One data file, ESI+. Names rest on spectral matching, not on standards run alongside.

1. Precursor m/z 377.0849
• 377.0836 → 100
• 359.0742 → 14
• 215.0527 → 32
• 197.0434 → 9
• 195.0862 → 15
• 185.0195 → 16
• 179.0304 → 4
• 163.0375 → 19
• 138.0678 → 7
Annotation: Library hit: Chlorogenic Acid; C16H18O9; [M+Na]+; O=C(C=Cc1ccc(O)c(O)c1)OC1CC(O)(C(=O)O)CC(O)C1O. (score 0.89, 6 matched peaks). Retention time: 125 s.
Fragment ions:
  377.0836 = C16H18NaO9+ (precursor)
  359.0742 = C16H16NaO8+ (loss of H2O)
  197.0434 = C9H9O5+
  185.0195 = C9H6NaO3+
  179.0304 = C7H8NaO4+
  163.0375 = C9H7O3+ caffeoyl acylium

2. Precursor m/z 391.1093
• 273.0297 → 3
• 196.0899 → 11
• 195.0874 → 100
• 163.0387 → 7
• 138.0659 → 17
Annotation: Unassigned. Retention time: 127 s.

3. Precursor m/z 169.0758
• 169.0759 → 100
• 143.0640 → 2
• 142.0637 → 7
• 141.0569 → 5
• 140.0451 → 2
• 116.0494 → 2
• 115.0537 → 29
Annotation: Putatively Norharman (C11H8N2, [M+H]+): c1ccc2c(c1)[nH]c1cnccc12 The isomer Carboline (c1ccc2c(c1)[nH]c1ncccc12) fits about as well. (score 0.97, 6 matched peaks). Retention time: 181 s.
Fragment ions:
  169.0759 = C11H9N2+ (precursor)
  142.0637 = C10H8N+ (loss of HCN)
  141.0569 = C10H7N+•
  116.0494 = C8H6N+ (loss of C3H3N)
  115.0537 = C9H7+ (loss of C2H2N2)

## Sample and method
Sample origin: Coffea arabica
Acquired on: maXis
Extract: ethanol-water (19:1)
Method: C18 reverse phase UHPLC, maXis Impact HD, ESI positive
Material: solid coffee (ground or whole beans)
Data set: Sytem wide MS class 2018 Food group 3 coffee
Repository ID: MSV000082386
